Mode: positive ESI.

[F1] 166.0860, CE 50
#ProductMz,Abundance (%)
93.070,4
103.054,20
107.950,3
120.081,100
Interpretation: C9H11NO2, seen as [M+H]+; assigned to Phenylalanine, NC(Cc1ccccc1)C(=O)O. Retention time: 17.1 min.
Assigned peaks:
- 120.081 C8H10N+ phenylalanine immonium
- 103.054 C8H7+ (loss of CH5NO2)
Chance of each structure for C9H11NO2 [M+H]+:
- 0.95 Phenylalanine, NC(Cc1ccccc1)C(=O)O
- 0.05 something else

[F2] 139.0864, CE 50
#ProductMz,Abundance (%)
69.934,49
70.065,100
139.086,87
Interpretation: The ion is C7H11N2O+. Another ion of the same compound would help confirm this. Retention time: 17.1 min.
Assigned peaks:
- 139.086 C7H11N2O+ precursor
- 70.065 C4H8N+ (loss of C3H3NO)

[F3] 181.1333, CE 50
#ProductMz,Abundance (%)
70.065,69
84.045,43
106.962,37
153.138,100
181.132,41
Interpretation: The ion is C10H17N2O+. Retention time: 17.1 min.
Assigned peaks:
- 181.132 C10H17N2O+ precursor
- 153.138 C9H17N2+ (loss of CO)
- 84.045 C4H6NO+ (loss of C6H11N)
- 70.065 C4H8N+

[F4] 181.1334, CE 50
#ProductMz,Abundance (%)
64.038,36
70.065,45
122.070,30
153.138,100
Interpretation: The ion is C10H17N2O+. Retention time: 17.0 min.
Assigned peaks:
- 153.138 C9H17N2+ (loss of CO)
- 70.065 C4H8N+
Chance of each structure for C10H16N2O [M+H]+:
- 0.09 Smipine, O=CN1CCCCC1C1=NCCC1
- 0.06 2-(3,4-dihydro-2H-pyrrol-4-yl)piperidine-1-carbaldehyde, O=CN1CCCCC1C1C=NCC1
- 0.04 CC1C=CCN2CCCC2C(=O)N1
- 0.81 something else

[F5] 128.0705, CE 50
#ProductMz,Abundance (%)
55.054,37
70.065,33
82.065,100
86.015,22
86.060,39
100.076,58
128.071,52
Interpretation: The ion is C6H10NO2+. Retention time: 17.0 min.
Assigned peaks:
- 128.071 C6H10NO2+ precursor
- 100.076 C5H10NO+ (loss of CO)
- 86.060 C4H8NO+ (loss of C2H2O)
- 82.065 C5H8N+ (loss of CH2O2)
- 70.065 C4H8N+ (loss of C2H2O2)
- 55.054 C4H7+ (loss of C2H3NO2)

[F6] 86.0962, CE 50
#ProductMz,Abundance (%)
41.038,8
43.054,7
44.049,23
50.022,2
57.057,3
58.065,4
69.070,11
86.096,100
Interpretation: The ion is C5H12N+. Retention time: 17.1 min.
Assigned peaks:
- 86.096 C5H12N+ precursor
- 69.070 C5H9+ (loss of NH3)
- 58.065 C3H8N+ (loss of C2H4)
- 44.049 C2H6N+ (loss of C3H6)
- 43.054 C3H7+ (loss of C2H5N)
- 41.038 C3H5+ (loss of C2H7N)

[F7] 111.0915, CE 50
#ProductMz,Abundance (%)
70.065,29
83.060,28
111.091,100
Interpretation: The ion is C6H11N2+. Retention time: 17.1 min.
Assigned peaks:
- 111.091 C6H11N2+ precursor
- 83.060 C4H7N2+ (loss of C2H4)
- 70.065 C4H8N+ (loss of C2H3N)

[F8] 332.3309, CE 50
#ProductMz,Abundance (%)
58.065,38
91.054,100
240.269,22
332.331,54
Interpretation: The ion is C23H42N+. Class: Benzene and substituted derivatives. Retention time: 17.0 min.
Assigned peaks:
- 332.331 C23H42N+ precursor
- 240.269 C16H34N+ (loss of C7H8)
- 91.054 C7H7+
- 58.065 C3H8N+

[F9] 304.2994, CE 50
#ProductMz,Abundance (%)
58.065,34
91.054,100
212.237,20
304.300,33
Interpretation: Benzododecinium, CCCCCCCCCCCC[N+](C)(C)Cc1ccccc1 or a close isomer (C21H38N, [M]+). Class: Benzene and substituted derivatives. Retention time: 17.1 min.
Assigned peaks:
- 304.300 C21H38N+ precursor
- 212.237 C14H30N+ (loss of C7H8)
- 91.054 C7H7+
- 58.065 C3H8N+
Chance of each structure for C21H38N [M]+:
- 0.97 Benzododecinium, CCCCCCCCCCCC[N+](C)(C)Cc1ccccc1
- 0.03 something else

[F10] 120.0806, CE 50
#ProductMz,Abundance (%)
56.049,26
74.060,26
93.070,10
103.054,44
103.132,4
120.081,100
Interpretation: The ion is C8H10N+. May be an in-source fragment. Retention time: 17.1 min.
Assigned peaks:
- 120.081 C8H10N+ precursor
- 103.054 C8H7+ (loss of NH3)
- 93.070 C7H9+ (loss of HCN)
- 56.049 C3H6N+ (loss of C5H4)

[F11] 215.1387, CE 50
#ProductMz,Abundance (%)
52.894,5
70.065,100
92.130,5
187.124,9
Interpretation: The ion is C10H19N2O3+. Class: Carboxylic acids and derivatives. Retention time: 17.1 min.
Assigned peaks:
- 70.065 C4H8N+

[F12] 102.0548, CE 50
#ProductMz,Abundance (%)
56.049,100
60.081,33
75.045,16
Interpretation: The ion is C4H8NO2+. May be an in-source fragment. Retention time: 17.0 min.
Assigned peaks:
- 75.045 C3H7O2+ (loss of HCN)
- 56.049 C3H6N+ (loss of CH2O2)

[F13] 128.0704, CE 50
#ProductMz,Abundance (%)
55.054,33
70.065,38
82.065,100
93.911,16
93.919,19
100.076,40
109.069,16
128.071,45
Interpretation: The ion is C6H10NO2+. Retention time: 17.1 min.
Assigned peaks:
- 128.071 C6H10NO2+ precursor
- 100.076 C5H10NO+ (loss of CO)
- 82.065 C5H8N+ (loss of CH2O2)
- 70.065 C4H8N+ (loss of C2H2O2)
- 55.054 C4H7+ (loss of C2H3NO2)
Chance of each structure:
- 0.31 O=C(O)C1=NCCCC1 as [M+H]+
- 0.07 Isoguvacine, O=C(O)C1=CCNCC1 as [M+H]+
- 0.04 O=C(O)C1CCC(O)CN1 as [M+H-H2O]+
- 0.04 4-Methylene-proline, C=C1CNC(C(=O)O)C1 as [M+H]+
- 0.54 something else

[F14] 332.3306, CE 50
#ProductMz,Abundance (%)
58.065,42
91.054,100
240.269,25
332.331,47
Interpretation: Benzyl-dimethyl-tetradecylammonium, CCCCCCCCCCCCCC[N+](C)(C)Cc1ccccc1 or a close isomer (C23H42N, [M]+). Class: Benzene and substituted derivatives. Retention time: 17.1 min.
Assigned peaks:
- 332.331 C23H42N+ precursor
- 240.269 C16H34N+ (loss of C7H8)
- 91.054 C7H7+
- 58.065 C3H8N+
Chance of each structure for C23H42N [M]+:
- 0.97 Benzyl-dimethyl-tetradecylammonium, CCCCCCCCCCCCCC[N+](C)(C)Cc1ccccc1
- 0.03 something else

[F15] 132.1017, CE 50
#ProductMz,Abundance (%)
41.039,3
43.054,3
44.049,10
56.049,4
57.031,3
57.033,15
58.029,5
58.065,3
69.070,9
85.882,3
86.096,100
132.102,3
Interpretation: Level 3: C6H13NO2 | [M+H]+ | Leucine or isomer | CC(C)CC(N)C(=O)O Could also be Norleucine (CCCCC(N)C(=O)O). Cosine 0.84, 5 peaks. Retention time: 17.1 min.
Assigned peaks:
- 132.102 C6H14NO2+ precursor
- 86.096 C5H12N+ (loss of CH2O2)
- 69.070 C5H9+ (loss of CH5NO2)
- 44.049 C2H6N+ (loss of C4H8O2)
- 43.054 C3H7+ (loss of C3H7NO2)
- 41.039 C3H5+ (loss of C3H9NO2)

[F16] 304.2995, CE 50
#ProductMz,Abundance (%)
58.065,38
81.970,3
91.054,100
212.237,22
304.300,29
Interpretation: Benzododecinium, CCCCCCCCCCCC[N+](C)(C)Cc1ccccc1 or a close isomer (C21H38N, [M]+). Class: Benzene and substituted derivatives. Retention time: 17.1 min.
Assigned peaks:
- 304.300 C21H38N+ precursor
- 212.237 C14H30N+ (loss of C7H8)
- 91.054 C7H7+
- 58.065 C3H8N+
Chance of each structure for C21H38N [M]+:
- 0.97 Benzododecinium, CCCCCCCCCCCC[N+](C)(C)Cc1ccccc1
- 0.03 something else

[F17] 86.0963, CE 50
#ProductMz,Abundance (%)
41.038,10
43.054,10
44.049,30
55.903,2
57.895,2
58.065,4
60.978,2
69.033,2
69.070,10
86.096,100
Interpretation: The ion is C5H12N+. May be an in-source fragment. Retention time: 17.0 min.
Assigned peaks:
- 86.096 C5H12N+ precursor
- 69.070 C5H9+ (loss of NH3)
- 58.065 C3H8N+ (loss of C2H4)
- 44.049 C2H6N+ (loss of C3H6)
- 43.054 C3H7+ (loss of C2H5N)
- 41.038 C3H5+ (loss of C2H7N)

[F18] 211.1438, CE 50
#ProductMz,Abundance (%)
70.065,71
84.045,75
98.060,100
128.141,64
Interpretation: The ion is C11H19N2O2+. Class: Carboxylic acids and derivatives. Retention time: 17.1 min.
Assigned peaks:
- 98.060 C5H8NO+
- 84.045 C4H6NO+
- 70.065 C4H8N+
Chance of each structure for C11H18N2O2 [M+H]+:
- 0.26 Cyclo(proline-leucine), CC(C)CC1NC(=O)C2CCCN2C1=O
- 0.74 something else

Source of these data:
MS platform: Thermo Orbitrap Exploris 240
This injection: run type: blank; material: Bacterial cells
Dataset: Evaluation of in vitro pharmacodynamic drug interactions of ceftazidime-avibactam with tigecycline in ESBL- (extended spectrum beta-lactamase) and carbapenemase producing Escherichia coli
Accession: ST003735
